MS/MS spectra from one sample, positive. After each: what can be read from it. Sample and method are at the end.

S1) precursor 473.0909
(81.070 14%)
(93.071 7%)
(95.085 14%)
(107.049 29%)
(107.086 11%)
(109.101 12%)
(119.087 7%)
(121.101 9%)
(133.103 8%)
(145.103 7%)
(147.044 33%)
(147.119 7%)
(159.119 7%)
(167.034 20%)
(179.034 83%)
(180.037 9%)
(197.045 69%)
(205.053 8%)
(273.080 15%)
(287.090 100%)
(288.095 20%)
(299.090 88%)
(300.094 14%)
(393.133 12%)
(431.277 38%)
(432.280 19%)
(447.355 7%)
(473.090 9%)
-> Likely formula C23H20O9S ([M+H]+, ion C23H21O9S+). Estimated probability 0.98. It comes off at 3.9 min.
Peak formulas, by exact mass: 81.070 = C6H9+; 93.071 = C7H9+; 95.085 = C7H11+; 107.049 = C7H7O+; 107.086 = C8H11+; 109.101 = C8H13+; 121.101 = C9H13+; 147.044 = C9H7O2+; 167.034 = C8H7O4+; 179.034 = C9H7O4+; 197.045 = C9H9O5+; 205.053 = C8H13O4S+; 393.133 = C23H21O6+ loss of SO3; 473.090 = C23H21O9S+ precursor

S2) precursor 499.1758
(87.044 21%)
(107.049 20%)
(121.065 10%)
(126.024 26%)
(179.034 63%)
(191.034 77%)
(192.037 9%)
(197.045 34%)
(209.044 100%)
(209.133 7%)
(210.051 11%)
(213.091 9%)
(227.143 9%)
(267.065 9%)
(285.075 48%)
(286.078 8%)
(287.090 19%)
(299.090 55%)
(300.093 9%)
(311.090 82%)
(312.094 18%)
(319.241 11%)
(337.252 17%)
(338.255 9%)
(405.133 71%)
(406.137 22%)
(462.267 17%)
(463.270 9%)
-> Likely formula C30H26O7 ([M+H]+, ion C30H27O7+). Class: Diarylheptanoids. Estimated probability 0.99. It comes off at 5.0 min.
Peak formulas, by exact mass: 87.044 = C4H7O2+; 107.049 = C7H7O+; 121.065 = C8H9O+; 179.034 = C9H7O4+; 191.034 = C10H7O4+; 197.045 = C9H9O5+; 209.044 = C10H9O5+; 209.133 = C16H17+; 210.051 = C10H10O5+•; 213.091 = C14H13O2+; 227.143 = C16H19O+; 267.065 = C16H11O4+; 285.075 = C16H13O5+; 287.090 = C16H15O5+; 299.090 = C17H15O5+; 311.090 = C18H15O5+; 405.133 = C24H21O6+ loss of C6H6O

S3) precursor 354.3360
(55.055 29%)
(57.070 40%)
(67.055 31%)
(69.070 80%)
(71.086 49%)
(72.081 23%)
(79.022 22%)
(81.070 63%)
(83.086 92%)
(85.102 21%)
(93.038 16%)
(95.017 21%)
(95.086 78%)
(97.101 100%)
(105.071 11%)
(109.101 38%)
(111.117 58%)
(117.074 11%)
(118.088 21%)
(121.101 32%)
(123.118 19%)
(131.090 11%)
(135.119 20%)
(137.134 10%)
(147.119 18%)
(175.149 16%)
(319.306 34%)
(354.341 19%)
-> The ion is C22H44NO2+. Estimated probability 1.00. It comes off at 5.8 min.
Peak formulas, by exact mass: 55.055 = C4H7+; 57.070 = C4H9+; 67.055 = C5H7+; 69.070 = C5H9+; 71.086 = C5H11+; 72.081 = C4H10N+; 81.070 = C6H9+; 83.086 = C6H11+; 85.102 = C6H13+; 95.086 = C7H11+; 97.101 = C7H13+; 105.071 = C8H9+; 109.101 = C8H13+; 111.117 = C8H15+; 121.101 = C9H13+; 137.134 = C10H17+; 175.149 = C13H19+

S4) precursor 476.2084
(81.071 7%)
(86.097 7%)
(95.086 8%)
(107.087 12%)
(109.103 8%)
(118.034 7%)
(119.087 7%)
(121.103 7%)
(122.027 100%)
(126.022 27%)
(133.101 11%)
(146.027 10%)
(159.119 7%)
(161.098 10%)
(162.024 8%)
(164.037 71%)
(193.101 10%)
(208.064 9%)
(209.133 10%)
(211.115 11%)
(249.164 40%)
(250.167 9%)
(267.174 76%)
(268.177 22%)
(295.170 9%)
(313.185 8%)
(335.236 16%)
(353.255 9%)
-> The ion is C25H34NO6S+. Estimated probability 0.92. It comes off at 3.4 min.
Peak formulas, by exact mass: 81.071 = C6H9+; 86.097 = C5H12N+; 95.086 = C7H11+; 122.027 = C3H8NO2S+; 126.022 = C2H8NO3S+; 133.101 = C10H13+; 146.027 = C5H8NO2S+; 164.037 = C5H10NO3S+; 193.101 = C15H13+; 208.064 = C7H14NO4S+; 209.133 = C16H17+; 211.115 = C12H19OS+; 249.164 = C19H21+; 267.174 = C19H23O+; 295.170 = C20H23O2+; 313.185 = C17H29O3S+; 335.236 = C24H31O+

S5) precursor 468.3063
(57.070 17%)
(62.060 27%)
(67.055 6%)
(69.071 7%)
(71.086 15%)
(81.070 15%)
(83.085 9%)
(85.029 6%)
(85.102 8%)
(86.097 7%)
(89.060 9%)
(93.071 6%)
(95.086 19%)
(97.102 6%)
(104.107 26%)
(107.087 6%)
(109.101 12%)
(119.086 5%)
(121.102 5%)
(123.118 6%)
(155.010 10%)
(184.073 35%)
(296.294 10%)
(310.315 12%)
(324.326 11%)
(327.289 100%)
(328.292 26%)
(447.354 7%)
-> The ion is C22H47NO7P+. Class: Glycerophospholipids. Estimated probability 1.00. It comes off at 5.3 min.
Peak formulas, by exact mass: 57.070 = C4H9+; 62.060 = C2H8NO+; 67.055 = C5H7+; 69.071 = C5H9+; 71.086 = C5H11+; 81.070 = C6H9+; 83.085 = C6H11+; 85.029 = C4H5O2+; 85.102 = C6H13+; 86.097 = C5H12N+; 89.060 = C4H9O2+; 93.071 = C7H9+; 95.086 = C7H11+; 97.102 = C7H13+; 104.107 = C5H14NO+; 109.101 = C8H13+; 119.086 = C9H11+; 121.102 = C9H13+; 155.010 = C3H8O5P+; 184.073 = C5H15NO4P+; 296.294 = C19H38NO+; 324.326 = C21H42NO+; 327.289 = C20H39O3+

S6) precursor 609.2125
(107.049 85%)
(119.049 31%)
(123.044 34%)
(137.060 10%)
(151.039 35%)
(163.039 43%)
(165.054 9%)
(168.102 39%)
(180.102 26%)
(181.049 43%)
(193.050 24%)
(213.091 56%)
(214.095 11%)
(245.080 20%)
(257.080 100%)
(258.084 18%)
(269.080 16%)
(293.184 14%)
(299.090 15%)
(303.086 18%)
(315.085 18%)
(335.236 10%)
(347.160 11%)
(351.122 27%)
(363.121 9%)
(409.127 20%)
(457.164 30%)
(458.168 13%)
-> Likely formula C36H32O9 ([M+H]+, ion C36H33O9+). Estimated probability 0.91. It comes off at 4.2 min.
Peak formulas, by exact mass: 107.049 = C7H7O+; 119.049 = C8H7O+; 123.044 = C7H7O2+; 137.060 = C8H9O2+; 151.039 = C8H7O3+; 163.039 = C9H7O3+; 165.054 = C9H9O3+; 181.049 = C9H9O4+; 193.050 = C10H9O4+; 213.091 = C14H13O2+; 245.080 = C14H13O4+; 257.080 = C15H13O4+; 269.080 = C16H13O4+; 299.090 = C17H15O5+; 303.086 = C16H15O6+; 315.085 = C17H15O6+; 351.122 = C21H19O5+; 363.121 = C22H19O5+; 409.127 = C23H21O7+; 457.164 = C28H25O6+

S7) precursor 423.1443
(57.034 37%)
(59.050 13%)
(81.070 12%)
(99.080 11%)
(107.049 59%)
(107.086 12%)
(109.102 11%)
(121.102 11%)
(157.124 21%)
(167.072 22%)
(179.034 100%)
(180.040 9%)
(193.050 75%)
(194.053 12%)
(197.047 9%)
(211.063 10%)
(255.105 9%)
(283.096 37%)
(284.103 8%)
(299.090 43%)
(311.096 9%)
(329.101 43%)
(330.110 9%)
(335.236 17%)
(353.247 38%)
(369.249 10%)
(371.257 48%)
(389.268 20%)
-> Likely formula C24H22O7 ([M+H]+, ion C24H23O7+). Estimated probability 0.91. It comes off at 4.6 min.
Peak formulas, by exact mass: 57.034 = C3H5O+; 59.050 = C3H7O+; 81.070 = C6H9+; 99.080 = C6H11O+; 107.049 = C7H7O+; 107.086 = C8H11+; 179.034 = C9H7O4+; 193.050 = C10H9O4+; 283.096 = C17H15O4+; 299.090 = C17H15O5+; 329.101 = C18H17O6+ loss of C6H6O

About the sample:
Organism: Mus musculus
Acquired on: Q-Exactive
Preparation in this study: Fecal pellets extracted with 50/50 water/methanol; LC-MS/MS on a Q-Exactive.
Latitude and longitude as deposited: 32.84 N, 117.26 W
Material: feces
Cage: 2
Extract: 50/50 water/methanol
Time: collection 5
Genotype: LDLR knockout
Medium: high-fat diet
Setting: In chamber
Treatment: intermittent hypoxia (IHH)
Dose: 8 weeks
Title: Mouse Fecal Metabolites
Keywords: Mouse, Fecal, Feces
